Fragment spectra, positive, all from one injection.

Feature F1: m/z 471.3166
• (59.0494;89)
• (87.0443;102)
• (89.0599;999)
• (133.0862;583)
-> Ion formula C22H47O10+; adduct and structure open. Class: Organooxygen compounds. Estimated probability 0.95. RT 913 s.
Annotated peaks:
  m/z 133.0862 C6H13O3+
  m/z 89.0599 C4H9O2+
  m/z 87.0443 C4H7O2+
  m/z 59.0494 C3H7O+

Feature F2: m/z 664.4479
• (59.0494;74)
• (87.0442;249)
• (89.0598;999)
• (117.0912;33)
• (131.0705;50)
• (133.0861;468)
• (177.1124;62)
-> Ion C30H66NO14+, likely [M+NH4]+ of C30H62O14; structure open. Class: Organooxygen compounds. Estimated probability 0.97. RT 936 s.
Annotated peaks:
  m/z 177.1124 C8H17O4+
  m/z 133.0861 C6H13O3+
  m/z 131.0705 C6H11O3+
  m/z 89.0598 C4H9O2+
  m/z 87.0442 C4H7O2+
  m/z 59.0494 C3H7O+

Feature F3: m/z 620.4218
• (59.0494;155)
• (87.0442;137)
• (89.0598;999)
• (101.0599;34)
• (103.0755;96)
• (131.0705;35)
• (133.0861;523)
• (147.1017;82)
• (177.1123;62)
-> Ion C28H62NO13+, likely [M+NH4]+ of C28H58O13; structure open. Class: Organooxygen compounds. Estimated probability 0.97. RT 918 s.
Annotated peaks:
  m/z 177.1123 C8H17O4+
  m/z 147.1017 C7H15O3+
  m/z 133.0861 C6H13O3+
  m/z 103.0755 C5H11O2+
  m/z 89.0598 C4H9O2+
  m/z 87.0442 C4H7O2+
  m/z 59.0494 C3H7O+

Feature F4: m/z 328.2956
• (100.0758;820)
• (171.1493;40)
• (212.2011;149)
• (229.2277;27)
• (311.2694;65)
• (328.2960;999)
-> Best ion formula, uncertain: C18H38N3O2+. Estimated probability 0.85. RT 938 s.
Annotated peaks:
  m/z 328.2960 C18H38N3O2+ precursor
  m/z 311.2694 C18H35N2O2+ loss of NH3
  m/z 212.2011 C13H26NO+
  m/z 171.1493 C9H19N2O+
  m/z 100.0758 C5H10NO+

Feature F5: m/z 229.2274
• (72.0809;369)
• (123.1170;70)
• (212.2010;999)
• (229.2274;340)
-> Ion C13H29N2O+, likely [M+H]+ of C13H28N2O; structure open. Class: Carboximidic acids and derivatives. Estimated probability 0.93. RT 934 s.
Annotated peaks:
  m/z 229.2274 C13H29N2O+ precursor
  m/z 212.2010 C13H26NO+ loss of NH3
  m/z 123.1170 C9H15+
  m/z 72.0809 C4H10N+
Ranked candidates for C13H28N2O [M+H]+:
  N-(4-aminobutyl)nonanamide, CCCCCCCCC(=O)NCCCCN (in silico) (0.12)
  something else (0.88)

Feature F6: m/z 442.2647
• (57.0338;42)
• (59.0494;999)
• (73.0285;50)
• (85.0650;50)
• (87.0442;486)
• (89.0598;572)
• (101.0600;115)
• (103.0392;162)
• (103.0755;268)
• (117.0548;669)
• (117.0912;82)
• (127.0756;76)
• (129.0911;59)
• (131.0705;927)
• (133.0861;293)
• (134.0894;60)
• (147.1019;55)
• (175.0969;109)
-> Ion C19H40NO10+, likely [M+NH4]+ of C19H36O10; structure open. Estimated probability 0.91. RT 936 s.
Annotated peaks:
  m/z 175.0969 C8H15O4+
  m/z 147.1019 C7H15O3+
  m/z 133.0861 C6H13O3+
  m/z 131.0705 C6H11O3+
  m/z 129.0911 C7H13O2+
  m/z 127.0756 C7H11O2+
  m/z 117.0912 C6H13O2+
  m/z 117.0548 C5H9O3+
  m/z 103.0755 C5H11O2+
  m/z 103.0392 C4H7O3+
  m/z 101.0600 C5H9O2+
  m/z 89.0598 C4H9O2+
  m/z 87.0442 C4H7O2+
  m/z 85.0650 C5H9O+
  m/z 73.0285 C3H5O2+
  m/z 59.0494 C3H7O+
  m/z 57.0338 C3H5O+

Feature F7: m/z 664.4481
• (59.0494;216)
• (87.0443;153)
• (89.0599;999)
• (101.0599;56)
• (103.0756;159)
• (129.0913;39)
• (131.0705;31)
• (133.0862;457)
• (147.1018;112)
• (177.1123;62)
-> Ion C30H66NO14+, likely [M+NH4]+ of C30H62O14; structure open. Class: Organooxygen compounds. Estimated probability 0.97. RT 914 s.
Annotated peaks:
  m/z 177.1123 C8H17O4+
  m/z 147.1018 C7H15O3+
  m/z 133.0862 C6H13O3+
  m/z 103.0756 C5H11O2+
  m/z 101.0599 C5H9O2+
  m/z 89.0599 C4H9O2+
  m/z 87.0443 C4H7O2+
  m/z 59.0494 C3H7O+

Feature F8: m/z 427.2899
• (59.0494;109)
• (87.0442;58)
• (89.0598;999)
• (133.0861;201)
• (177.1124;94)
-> Ion C20H43O9+, likely [M+H]+ of C20H42O9; structure open. Class: Organooxygen compounds. Estimated probability 0.98. RT 899 s.
Annotated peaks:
  m/z 177.1124 C8H17O4+
  m/z 133.0861 C6H13O3+
  m/z 89.0598 C4H9O2+
  m/z 87.0442 C4H7O2+
  m/z 59.0494 C3H7O+

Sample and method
MS platform: Q Exactive HF
Setting: river, Luxembourg monitoring
Method: LC-HRMS Q Exactive HF, positive mode
Extract: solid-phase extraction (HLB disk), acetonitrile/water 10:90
Material: river surface water
Data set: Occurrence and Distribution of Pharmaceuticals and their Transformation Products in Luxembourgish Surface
